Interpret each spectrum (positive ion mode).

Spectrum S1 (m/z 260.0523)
260.0525:100[precursor] 84.0444:29[C4H6NO+ (loss of C7H5NaO4)] 197.1283:23 86.0965:20 130.0499:20[C5H8NO3+ (loss of C6H3NaO2)] 70.0654:18[C4H8N+ (loss of C7H3NaO5)] 136.0754:15[C8H10NO+ (loss of C3HNaO4)] 84.0809:13 237.9078:11 102.0912:9 57.0703:5 141.0656:5 120.0806:5[C8H10N+ (loss of C3HNaO5)] 56.0501:4[C3H6N+] 129.1023:4 172.9420:4 213.9697:3 88.0393:3[C3H6NO2+ (loss of C8H5NaO3)] 98.0597:3[C5H8NO+ (loss of C6H3NaO4)] 72.0811:3 107.0852:3[C8H11+ (loss of C3NNaO5)] 102.0550:3[C4H8NO2+ (loss of C7H3NaO3)] 114.0551:3[C5H8NO2+ (loss of C6H3NaO3)] 69.0704:2[C5H9+ (loss of C6H2NNaO5)] 99.0795:2 142.9538:2 85.0649:2[C5H9O+ (loss of C6H2NNaO4)]
Interpretation: Ion C11H11NNaO5+, likely [M+Na]+ of C11H11NO5; structure open. Another ion of the same compound would help confirm this. RT 1.4 min.

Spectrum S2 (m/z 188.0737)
188.0738:100[precursor] 84.0809:86[C5H10N+ (loss of C3H4O2S)] 142.0685:60[C7H12NS+ (loss of CH2O2)] 105.0005:20[C3H5O2S+ (loss of C5H9N)] 86.9900:17[C3H3OS+ (loss of C5H11NO)] 58.9955:15[C2H3S+ (loss of C6H11NO2)] 57.0703:9[C4H9+ (loss of C4H5NO2S)] 86.0060:8[C3H4NS+ (loss of C5H10O2)] 123.0803:5[C8H11O+ (loss of H3NOS)] 85.0842:5 170.0599:5 163.9400:5 55.9349:5 88.0215:5[C3H6NS+ (loss of C5H8O2)] 143.0720:4 105.9345:4 128.9508:3 69.0704:3 90.9477:3 123.9454:3 181.9510:3
Interpretation: Composition C8H14NO2S+; not identified further. Class: Carboxylic acids and derivatives. RT 1.5 min.

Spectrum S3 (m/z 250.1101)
122.0270:100[C3H8NO2S+ (loss of C7H12O2)] 164.0376:63[C5H10NO3S+ (loss of C5H10O)] 162.0549:16 69.0702:13[C5H9+ (loss of C5H11NO4S)] 146.0271:11[C5H8NO2S+ (loss of C5H12O2)] 118.0321:9[C4H8NOS+ (loss of C6H12O3)] 76.0217:9[C2H6NS+ (loss of C8H14O4)] 208.0606:8 72.0811:6[C4H10N+ (loss of C6H10O4S)] 146.0598:4[C9H8NO+ (loss of CH12O3S)] 233.0919:4 165.0411:4
Interpretation: Ion C10H20NO4S+, likely [M+H]+ of C10H19NO4S; structure open. Class: Carboxylic acids and derivatives. RT 1.6 min.
Ranked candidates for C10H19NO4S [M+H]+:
N-acetylfelinine*, CC(=O)NC(CSC(C)(C)CCO)C(=O)O: 17%
CC(=O)NC(CSCCC(C)(C)O)C(=O)O: 4%
not listed: 79%

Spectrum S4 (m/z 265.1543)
248.1278:100[C14H18NO3+ (loss of NH3)] 177.0546:90[C10H9O3+ (loss of C4H12N2)] 100.0757:61[C5H10NO+ (loss of C9H11NO2)] 120.0807:55[C8H10N+ (loss of C6H11NO3)] 265.1543:38[precursor] 166.0862:33[C9H12NO2+ (loss of C5H9NO)] 202.1225:31[C13H16NO+ (loss of CH5NO2)] 249.1313:21 145.0284:14[C9H5O2+ (loss of C5H16N2O)] 131.0490:12[C9H7O+ (loss of C5H14N2O2)] 56.0500:11[C3H6N+] 178.0579:11 121.0841:10 162.0549:9[C9H8NO2+ (loss of C5H13NO)] 116.0706:7[C5H10NO2+ (loss of C9H11NO)] 149.0598:6[C9H9O2+ (loss of C5H12N2O)] 72.0810:6[C4H10N+ (loss of C10H11NO3)] 198.0504:6 130.0498:5[C5H8NO3+ (loss of C9H13N)] 103.0542:5[C8H7+ (loss of C6H14N2O3)] 203.1258:5 89.1075:4[C4H13N2+ (loss of C10H8O3)] 86.0965:4 70.0654:3 117.0742:3 118.0862:3
Interpretation: Composition C14H21N2O3+; not identified further. RT 1.6 min.

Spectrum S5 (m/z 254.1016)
137.0596:100[C8H9O2+ (loss of C4H7NO3)] 179.0702:30[C10H11O3+ (loss of C2H5NO2)] 76.0395:17[C2H6NO2+ (loss of C10H10O3)] 138.0630:9 162.0550:4[C9H8NO2+ (loss of C3H8O3)] 180.0736:3
Interpretation: Ion C12H16NO5+, likely [M+H]+ of C12H15NO5; structure open. Class: Carboxylic acids and derivatives. RT 1.7 min.
Ranked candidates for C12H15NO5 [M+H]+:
2-[3-(4-hydroxy-3-methoxyphenyl)propanoylamino]acetic acid, COc1cc(CCC(=O)NCC(=O)O)ccc1O (in silico): 15%
not listed: 85%

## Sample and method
Sample origin: Mus musculus
Acquired on: Q Exactive
Study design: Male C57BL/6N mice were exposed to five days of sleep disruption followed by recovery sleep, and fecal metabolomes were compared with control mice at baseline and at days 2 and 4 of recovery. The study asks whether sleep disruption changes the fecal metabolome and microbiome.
Method: C18 UHPLC, Q Exactive, positive mode
Strain: C57BL/6N
Material: feces
Study: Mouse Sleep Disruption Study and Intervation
